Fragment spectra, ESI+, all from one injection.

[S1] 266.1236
86.061   10 "C4H8NO+" | 87.045   9 | 97.029   5 "C5H5O2+" | 98.061   18 "C5H8NO+" | 104.071   6 "C4H10NO2+" | 116.071   17 "C5H10NO2+" | 128.071   4 "C6H10NO2+" | 182.081   11 "C9H12NO3+ loss of CH8O4" | 194.081   5 "C10H12NO3+ loss of H8O4" | 212.092   5 "C10H14NO4+ loss of 3 H2O" | 230.102   23 "C10H16NO5+ loss of 2 H2O" | 248.113   100 "C10H18NO6+ loss of H2O" | 266.123   19 "C10H20NO7+ precursor"
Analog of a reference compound (O=CC(NCC(O)CO)C(O)C(O)C(O)CO); mass difference +12.0000, +C. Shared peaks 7, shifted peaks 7. Formula C10H19NO7, [M+H]+. The scaffold is a hypothesis. tR 19 s.

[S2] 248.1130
69.034   3 "C4H5O+" | 81.034   2 "C5H5O+" | 86.061   17 "C4H8NO+" | 87.045   22 "C4H7O2+" | 96.045   2 "C5H6NO+" | 97.029   10 "C5H5O2+" | 98.061   30 "C5H8NO+" | 104.071   8 "C4H10NO2+" | 109.029   4 "C6H5O2+" | 116.071   17 "C5H10NO2+" | 126.055   3 "C6H8NO2+" | 127.039   3 "C6H7O3+" | 128.071   8 "C6H10NO2+" | 140.071   3 "C7H10NO2+" | 144.066   3 "C6H10NO3+" | 164.071   6 "C9H10NO2+ loss of CH8O4" | 182.081   24 "C9H12NO3+ loss of CH6O3" | 194.081   9 "C10H12NO3+ loss of 3 H2O" | 212.092   7 "C10H14NO4+ loss of 2 H2O" | 230.102   37 "C10H16NO5+ loss of H2O" | 230.139   2 | 248.113   100 "C10H18NO6+ precursor"
Composition C10H18NO6+; not identified further. Class: Carboxylic acids and derivatives. (p = 1.00) Co-elutes with S1, which gives this ion as a fragment: possibly formed in the source. tR 19 s.

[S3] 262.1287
69.034   6 "C4H5O+" | 72.082   47 "C4H10N+" | 84.081   19 "C5H10N+" | 85.029   10 "C4H5O2+" | 87.032   6 | 97.029   13 "C5H5O2+" | 102.092   10 "C5H12NO+" | 112.040   5 "C5H6NO2+" | 114.091   6 "C6H12NO+" | 118.087   37 "C5H12NO2+" | 127.039   14 "C6H7O3+" | 130.087   23 "C6H12NO2+" | 143.058   11 | 150.091   8 "C9H12NO+" | 154.086   4 | 161.068   11 | 196.097   9 "C10H14NO3+ loss of CH6O3" | 198.113   33 "C10H16NO3+ loss of CH2O2 + H2O" | 216.123   100 "C10H18NO4+ loss of CH2O2" | 234.134   13 "C10H20NO5+ loss of CO" | 244.118   67 "C11H18NO5+ loss of H2O" | 262.129   77 "C11H20NO6+ precursor"
Composition C11H20NO6+; not identified further. (p = 1.00). tR 19 s.

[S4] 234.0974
56.050   9 "C3H6N+" | 69.034   9 "C4H5O+" | 74.061   16 "C3H8NO+" | 85.029   8 "C4H5O2+" | 86.061   6 "C4H8NO+" | 87.032   8 | 90.056   45 "C3H8NO2+" | 97.029   44 "C5H5O2+" | 99.045   5 "C5H7O2+" | 102.055   52 "C4H8NO2+" | 112.040   11 "C5H6NO2+" | 122.061   10 "C7H8NO+" | 127.039   17 "C6H7O3+" | 143.058   26 | 161.068   10 | 168.066   14 "C8H10NO3+ loss of CH6O3" | 170.081   23 "C8H12NO3+ loss of CH2O2 + H2O" | 185.962   7 | 188.092   51 "C8H14NO4+ loss of CH2O2" | 216.087   100 "C9H14NO5+ loss of H2O" | 216.121   20 | 234.097   75 "C9H16NO6+ precursor"
Composition C9H16NO6+; not identified further. (p = 1.00). tR 20 s.

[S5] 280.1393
69.034   3 | 72.082   23 "C4H10N+" | 84.081   15 "C5H10N+" | 85.029   7 "C4H5O2+" | 97.029   7 "C5H5O2+" | 102.092   10 "C5H12NO+" | 118.087   26 "C5H12NO2+" | 127.039   9 | 130.086   48 "C6H12NO2+" | 143.058   4 | 149.023   4 | 161.069   7 | 174.968   4 | 186.970   4 | 196.098   4 "C10H14NO3+ loss of CH8O4" | 198.113   16 "C10H16NO3+ loss of CH6O4" | 216.123   59 "C10H18NO4+ loss of CH2O2 + H2O" | 221.019   4 | 234.133   14 "C10H20NO5+ loss of CH2O2" | 244.118   53 "C11H18NO5+ loss of 2 H2O" | 262.128   100 "C11H20NO6+ loss of H2O" | 280.139   11 "C11H22NO7+ precursor"
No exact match. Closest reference: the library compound, CC(C)(C)C(N)C(=O)OCC(=O)C(O)C(O)C(O)CO ([M+H]+ 294.1547), shifted by -14.0157 (-CH2). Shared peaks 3, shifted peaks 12. So [M+H]+ of C11H21NO7. Treat the relationship as a lead only. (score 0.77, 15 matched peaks). tR 20 s.

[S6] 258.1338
54.931   5 | 81.034   7 "C5H5O+" | 86.097   16 "C5H12N+" | 97.029   26 "C5H5O2+" | 104.107   29 "C5H14NO+" | 112.040   15 "C5H6NO2+" | 143.058   22 | 156.067   6 "C7H10NO3+" | 158.118   10 "C8H16NO2+" | 164.107   19 "C10H14NO+ loss of C2H6O4" | 171.063   12 | 210.112   19 "C11H16NO3+ loss of CH4O2" | 212.110   9 | 212.128   47 "C11H18NO3+ loss of CH2O2" | 258.134   100 "C12H20NO5+ precursor"
Composition C12H20NO5+; not identified further. (p = 0.99). tR 22 s.

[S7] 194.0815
52.895   3 | 58.066   27 "C3H8N+" | 69.034   24 "C4H5O+" | 81.034   4 "C5H5O+" | 86.061   13 "C4H8NO+" | 98.060   14 "C5H8NO+ loss of C5H4O2" | 107.050   8 "C7H7O+ loss of C3H5NO2" | 108.034   4 | 109.029   21 "C6H5O2+ loss of C4H7NO" | 110.060   12 "C6H8NO+ loss of C4H4O2" | 126.055   5 "C6H8NO2+ loss of C4H4O" | 135.044   91 "C8H7O2+ loss of C2H5NO" | 148.076   9 "C9H10NO+ loss of CH2O2" | 166.086   4 "C9H12NO2+ loss of CO" | 176.071   9 "C10H10NO2+ loss of H2O" | 188.924   8 | 194.081   100 "C10H12NO3+ precursor"
Composition C10H12NO3+; not identified further. (p = 0.94). tR 24 s.

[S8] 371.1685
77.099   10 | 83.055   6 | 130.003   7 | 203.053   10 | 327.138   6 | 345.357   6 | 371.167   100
No annotation. tR 59 s.

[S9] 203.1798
67.055   2 | 69.071   4 "C5H9+" | 81.071   9 "C6H9+" | 91.055   4 "C7H7+" | 93.070   3 "C7H9+" | 95.086   19 "C7H11+" | 105.070   20 "C8H9+ loss of C7H14" | 107.086   9 "C8H11+ loss of C7H12" | 109.102   18 "C8H13+ loss of C7H10" | 119.086   19 "C9H11+ loss of C6H12" | 121.102   8 "C9H13+ loss of C6H10" | 123.117   5 "C9H15+ loss of C6H8" | 133.101   23 "C10H13+ loss of C5H10" | 135.117   3 "C10H15+ loss of C5H8" | 147.117   59 "C11H15+ loss of C4H8" | 160.124   2 | 161.133   13 "C12H17+ loss of C3H6" | 175.148   2 | 203.180   100 "C15H23+ precursor"
Composition C15H23+; not identified further. (p = 1.00). tR 126 s.

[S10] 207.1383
77.058   5 | 77.062   10 | 81.071   10 "C6H9+" | 85.029   87 "C4H5O2+" | 105.070   5 "C8H9+" | 109.101   21 "C8H13+ loss of C5H6O2" | 121.101   9 "C9H13+ loss of C4H6O2" | 123.117   100 "C9H15+ loss of C4H4O2" | 125.060   11 "C7H9O2+ loss of C6H10" | 147.081   6 "C10H11O+ loss of C3H8O" | 147.116   10 "C11H15+ loss of C2H4O2" | 149.096   21 "C10H13O+ loss of C3H6O" | 151.075   5 "C9H11O2+ loss of C4H8" | 165.114   8 | 168.139   5 | 171.117   5 "C13H15+ loss of 2 H2O" | 174.105   6 | 189.128   10 "C13H17O+ loss of H2O" | 207.138   80 "C13H19O2+ precursor"
Composition C13H19O2+; not identified further. (p = 1.00). tR 131 s.

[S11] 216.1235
77.058   3 | 83.086   4 | 84.081   4 "C5H10N+" | 86.097   8 "C5H12N+" | 96.045   4 | 110.060   3 | 114.055   12 "C5H8NO2+" | 126.128   12 "C8H16N+ loss of C2H2O4" | 128.071   3 | 128.107   4 | 135.080   3 | 152.107   21 "C9H14NO+ loss of CH2O2 + H2O" | 154.123   10 "C9H16NO+ loss of CH2O3" | 156.065   8 "C7H10NO3+ loss of C3H8O" | 157.026   11 | 170.118   100 "C9H16NO2+ loss of CH2O2" | 198.113   15 "C10H16NO3+ loss of H2O" | 216.123   50 "C10H18NO4+ precursor"
Ion C10H18NO4+, likely [M+H]+ of C10H17NO4; structure open. (p = 0.95). tR 137 s.

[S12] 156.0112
65.039   25 "C5H5+ loss of CHNO2S" | 68.050   19 "C4H6N+ loss of C2O2S" | 78.035   3 | 80.050   4 | 92.050   80 "C6H6N+ loss of O2S" | 108.045   100 "C6H6NO+ loss of OS" | 110.060   28 | 156.011   8 "C6H6NO2S+ precursor"
Composition C6H6NO2S+; not identified further. Class: Benzene and substituted derivatives. (p = 1.00). tR 139 s.

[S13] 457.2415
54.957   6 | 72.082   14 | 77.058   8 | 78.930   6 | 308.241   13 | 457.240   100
Unassigned. tR 149 s.

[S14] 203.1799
67.055   3 "C5H7+" | 69.071   5 "C5H9+" | 81.071   8 "C6H9+" | 83.086   1 | 91.055   2 | 93.071   3 "C7H9+" | 95.086   18 "C7H11+" | 105.070   17 "C8H9+ loss of C7H14" | 107.086   10 "C8H11+ loss of C7H12" | 109.102   16 "C8H13+ loss of C7H10" | 119.086   24 "C9H11+ loss of C6H12" | 121.101   9 "C9H13+ loss of C6H10" | 123.117   5 "C9H15+ loss of C6H8" | 131.086   2 "C10H11+ loss of C5H12" | 133.101   21 "C10H13+ loss of C5H10" | 135.117   2 "C10H15+ loss of C5H8" | 145.101   2 "C11H13+ loss of C4H10" | 147.117   46 "C11H15+ loss of C4H8" | 160.125   2 | 161.133   14 "C12H17+ loss of C3H6" | 175.148   3 "C13H19+ loss of C2H4" | 203.180   100 "C15H23+ precursor"
Composition C15H23+; not identified further. (p = 1.00). tR 151 s.

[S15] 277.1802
109.101   5 "C8H13+" | 129.071   5 "C10H9+" | 131.049   78 "C9H7O+" | 137.060   100 | 145.066   8 "C10H9O+" | 147.081   11 "C10H11O+" | 151.076   4 "C9H11O2+" | 157.065   6 | 163.075   95 "C10H11O2+" | 171.081   9 | 175.076   8 "C11H11O2+" | 177.091   20 "C11H13O2+" | 185.097   7 | 189.091   27 "C12H13O2+ loss of C5H12O" | 191.107   3 | 203.108   18 "C13H15O2+ loss of C4H10O" | 207.102   55 "C12H15O3+ loss of C5H10" | 227.142   5 | 229.127   4 | 257.105   9 | 259.169   19 "C17H23O2+ loss of H2O" | 277.179   36 "C17H25O3+ precursor"
Composition C17H25O3+; not identified further. (p = 1.00). tR 153 s.

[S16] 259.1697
55.055   5 "C4H7+" | 81.071   5 "C6H9+" | 83.087   6 "C6H11+" | 97.102   3 "C7H13+" | 131.050   12 "C9H7O+" | 137.060   11 | 151.076   5 "C9H11O2+" | 157.066   8 "C11H9O+" | 163.075   71 "C10H11O2+ loss of C7H12" | 171.066   3 | 171.081   9 "C12H11O+ loss of C5H12O" | 175.076   18 "C11H11O2+ loss of C6H12" | 177.091   20 "C11H13O2+ loss of C6H10" | 185.097   10 "C13H13O+ loss of C4H10O" | 188.858   3 | 189.091   27 "C12H13O2+ loss of C5H10" | 191.108   4 "C12H15O2+ loss of C5H8" | 199.149   4 "C15H19+ loss of C2H4O2" | 203.107   35 "C13H15O2+ loss of C4H8" | 217.123   12 "C14H17O2+ loss of C3H6" | 227.144   12 "C16H19O+ loss of CH4O" | 259.169   100 "C17H23O2+ precursor"
Composition C17H23O2+; not identified further. (p = 1.00). tR 153 s.

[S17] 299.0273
65.039   8 "C5H5+" | 93.034   15 "C6H5O+" | 108.045   4 "C6H6NO+" | 116.028   24 "C3H6N3S+" | 120.045   23 "C7H6NO+" | 136.040   24 "C7H6NO2+" | 138.055   5 "C7H8NO2+" | 148.050   34 "C7H6N3O+" | 184.006   100 "C7H6NO3S+" | 299.027   46 "C10H11N4O3S2+ precursor"
Ion C10H11N4O3S2+, likely [M+H]+ of C10H10N4O3S2; structure open. (p = 1.00). tR 154 s.
Possible structures for C10H10N4O3S2 [M+H]+ (probability): Cc1nnc(NS(=O)(=O)c2ccc(NC=O)cc2)s1 (in silico), p=22% | something else, p=78%

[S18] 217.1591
91.055   3 | 105.070   5 "C8H9+" | 111.044   3 | 119.086   7 "C9H11+ loss of C6H10O" | 131.086   12 "C10H11+ loss of C5H10O" | 133.101   3 | 144.094   5 | 145.102   6 "C11H13+ loss of C4H8O" | 147.117   8 "C11H15+ loss of C4H6O" | 155.070   9 | 157.101   12 "C12H13+ loss of C3H8O" | 159.117   100 "C12H15+ loss of C3H6O" | 161.097   10 "C11H13O+ loss of C4H8" | 171.117   4 | 175.113   3 | 175.149   4 "C13H19+ loss of C2H2O" | 199.148   13 "C15H19+ loss of H2O" | 217.159   32 "C15H21O+ precursor"
Composition C15H21O+; not identified further. (p = 1.00). tR 154 s.

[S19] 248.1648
80.016   1 | 87.045   5 "C4H7O2+" | 106.066   2 "C7H8N+" | 148.112   11 "C10H14N+" | 162.128   16 "C11H16N+ loss of C4H6O2" | 163.132   1 | 230.154   1 "C15H20NO+ loss of H2O" | 248.165   100 "C15H22NO2+ precursor"
Ion C15H22NO2+, likely [M+H]+ of C15H21NO2; structure open. (p = 0.83). tR 161 s.

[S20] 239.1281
87.008   4 | 93.070   71 "C7H9+" | 105.019   41 "C3H5O4+" | 107.086   6 "C8H11+" | 135.117   100 "C10H15+" | 195.138   3 | 239.128   21 "C13H19O4+ precursor"
Composition C13H19O4+; not identified further. (p = 0.99). tR 163 s.

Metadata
Source given for the study: Homo sapiens
Mass spectrometer: Q Exactive
Sample metadata: material: food: ginger; method: C18 reverse phase, ESI positive, Q Exactive; extract: methanol-water (1:1)
Study: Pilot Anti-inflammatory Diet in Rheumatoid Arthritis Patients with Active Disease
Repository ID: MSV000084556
